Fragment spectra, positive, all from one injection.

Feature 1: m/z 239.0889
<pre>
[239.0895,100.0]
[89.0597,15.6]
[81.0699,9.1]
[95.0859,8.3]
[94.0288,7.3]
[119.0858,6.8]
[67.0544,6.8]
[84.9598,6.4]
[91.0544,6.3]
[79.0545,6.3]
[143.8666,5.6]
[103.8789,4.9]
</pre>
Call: Ion formula C10H16NaO5+; adduct and structure open. This ion alone may not settle the call. Observed at 4.8 min. CE 60.

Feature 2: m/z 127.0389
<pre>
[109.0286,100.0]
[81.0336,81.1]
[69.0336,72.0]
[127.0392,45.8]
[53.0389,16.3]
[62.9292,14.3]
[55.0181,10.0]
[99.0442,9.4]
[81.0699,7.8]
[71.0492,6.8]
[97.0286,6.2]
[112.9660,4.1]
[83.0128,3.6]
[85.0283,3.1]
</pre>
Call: Ion formula C6H7O3+; adduct and structure open. Class: Organooxygen compounds. Observed at 1.5 min. CE 60.

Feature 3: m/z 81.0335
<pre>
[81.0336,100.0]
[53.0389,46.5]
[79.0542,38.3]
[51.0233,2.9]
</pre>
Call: Ion formula C5H5O+; adduct and structure open. May be an in-source fragment. Observed at 3.9 min. CE 60.

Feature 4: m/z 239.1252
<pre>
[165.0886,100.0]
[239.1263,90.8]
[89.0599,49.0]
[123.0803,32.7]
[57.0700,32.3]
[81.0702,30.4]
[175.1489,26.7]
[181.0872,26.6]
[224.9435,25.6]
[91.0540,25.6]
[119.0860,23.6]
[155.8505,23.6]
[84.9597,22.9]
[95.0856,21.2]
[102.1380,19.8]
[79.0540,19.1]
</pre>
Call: Ion formula C11H20NaO4+; adduct and structure open. This ion alone may not settle the call. Observed at 5.8 min. CE 60.

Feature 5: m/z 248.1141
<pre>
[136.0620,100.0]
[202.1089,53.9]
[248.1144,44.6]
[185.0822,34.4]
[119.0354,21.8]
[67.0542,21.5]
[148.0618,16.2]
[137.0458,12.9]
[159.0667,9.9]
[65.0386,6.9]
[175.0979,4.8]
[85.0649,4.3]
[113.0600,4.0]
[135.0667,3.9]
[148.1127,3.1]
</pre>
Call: Likely formula C11H13N5O2 ([M+H]+, ion C11H14N5O2+). Observed at 4.1 min. CE 60.
Possible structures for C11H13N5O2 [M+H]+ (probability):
2-cyclopropyl-2-(7H-purin-6-ylamino)propanoic acid, CC(Nc1ncnc2nc[nH]c12)(C(=O)O)C1CC1 (0.18)
none of these (0.82)

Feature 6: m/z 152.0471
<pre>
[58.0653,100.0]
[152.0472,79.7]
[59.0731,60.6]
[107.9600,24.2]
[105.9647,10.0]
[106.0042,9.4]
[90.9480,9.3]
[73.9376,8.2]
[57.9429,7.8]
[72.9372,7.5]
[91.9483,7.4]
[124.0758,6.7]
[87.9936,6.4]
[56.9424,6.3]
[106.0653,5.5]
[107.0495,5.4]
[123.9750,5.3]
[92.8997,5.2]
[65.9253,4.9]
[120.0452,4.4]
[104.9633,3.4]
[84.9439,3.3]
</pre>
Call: Ion formula C6H11KNO+; adduct and structure open. This ion alone may not settle the call. Observed at 1.4 min. CE 60.

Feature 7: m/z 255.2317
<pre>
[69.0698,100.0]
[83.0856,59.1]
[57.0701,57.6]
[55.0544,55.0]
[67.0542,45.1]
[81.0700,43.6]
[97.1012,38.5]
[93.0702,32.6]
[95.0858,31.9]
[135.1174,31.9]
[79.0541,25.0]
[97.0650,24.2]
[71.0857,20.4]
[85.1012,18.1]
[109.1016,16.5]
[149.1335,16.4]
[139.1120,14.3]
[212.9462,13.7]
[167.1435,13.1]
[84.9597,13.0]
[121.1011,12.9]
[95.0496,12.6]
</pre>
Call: Ion formula C16H31O2+; adduct and structure open. Class: Fatty Acyls. Observed at 2.1 min. CE 60.

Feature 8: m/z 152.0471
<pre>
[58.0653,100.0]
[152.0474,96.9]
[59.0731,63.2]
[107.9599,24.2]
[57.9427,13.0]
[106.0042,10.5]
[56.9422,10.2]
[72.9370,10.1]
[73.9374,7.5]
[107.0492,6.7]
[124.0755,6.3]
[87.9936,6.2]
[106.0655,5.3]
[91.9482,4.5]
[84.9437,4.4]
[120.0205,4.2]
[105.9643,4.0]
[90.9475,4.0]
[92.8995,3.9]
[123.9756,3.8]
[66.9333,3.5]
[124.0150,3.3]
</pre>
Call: Ion formula C6H11KNO+; adduct and structure open. This ion alone may not settle the call. Observed at 1.8 min. CE 60.

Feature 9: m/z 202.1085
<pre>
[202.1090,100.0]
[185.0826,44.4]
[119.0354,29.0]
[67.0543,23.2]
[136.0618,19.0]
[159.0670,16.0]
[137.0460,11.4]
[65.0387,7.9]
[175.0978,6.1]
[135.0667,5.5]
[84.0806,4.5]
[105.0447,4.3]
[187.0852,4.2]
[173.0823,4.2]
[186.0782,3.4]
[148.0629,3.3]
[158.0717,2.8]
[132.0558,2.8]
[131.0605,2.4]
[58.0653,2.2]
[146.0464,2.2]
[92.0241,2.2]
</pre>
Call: Ion formula C10H12N5+; adduct and structure open. Class: Imidazopyrimidines. Observed at 3.0 min. CE 60.
Possible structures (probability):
Zeatin, CC(=CCNc1nc[nH]c2ncnc1-2)CO as [M+H-H2O]+ (0.23)
N-(3-methylbuta-1,3-dienyl)-7H-purin-6-amine, C=C(C)C=CNc1ncnc2nc[nH]c12 as [M+H]+ (0.20)
none of these (0.57)

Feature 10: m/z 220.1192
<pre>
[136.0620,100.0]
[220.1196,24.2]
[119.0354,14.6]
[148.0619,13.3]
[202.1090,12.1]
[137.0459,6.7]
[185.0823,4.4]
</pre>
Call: [M+H]+, C10H13N5O, c1nc2c(NCC=C(C)CO)ncnc2[nH]1, Zeatin [level 2] A positional isomer or stereoisomer could give the same spectrum. Observed at 3.1 min. CE 60.

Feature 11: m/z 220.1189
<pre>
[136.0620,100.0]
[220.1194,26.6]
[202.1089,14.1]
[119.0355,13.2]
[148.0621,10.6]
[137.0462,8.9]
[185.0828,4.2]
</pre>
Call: [M+H]+, C10H13N5O, CC(=CCNc1ncnc2[nH]cnc12)CO, Zeatin [level 2]. (Organoheterocyclic compounds > Imidazopyrimidines). Observed at 4.1 min. CE 60.

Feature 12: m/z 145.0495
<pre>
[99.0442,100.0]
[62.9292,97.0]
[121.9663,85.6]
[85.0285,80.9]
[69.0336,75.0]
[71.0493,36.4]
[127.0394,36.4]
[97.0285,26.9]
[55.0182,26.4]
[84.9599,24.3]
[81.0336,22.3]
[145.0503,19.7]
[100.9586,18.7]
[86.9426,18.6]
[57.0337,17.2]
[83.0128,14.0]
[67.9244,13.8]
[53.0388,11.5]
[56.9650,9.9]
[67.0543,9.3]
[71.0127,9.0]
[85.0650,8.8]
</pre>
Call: Ion formula C6H9O4+; adduct and structure open. Observed at 5.0 min. CE 60.

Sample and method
MS platform: Thermo Q Exactive Orbitrap
Preparation in this study: Freeze-dried fruit extracted with cold ethanol:water (4:1), sonicated, centrifuged. UPLC BEH C18, water/methanol with 0.1% formic acid gradient, Q Exactive Orbitrap positive mode, Compound Discoverer processing.
Method: positive mode, data-dependent top5 MS2
Run type: standard
Material: cytokinin standard mix
Run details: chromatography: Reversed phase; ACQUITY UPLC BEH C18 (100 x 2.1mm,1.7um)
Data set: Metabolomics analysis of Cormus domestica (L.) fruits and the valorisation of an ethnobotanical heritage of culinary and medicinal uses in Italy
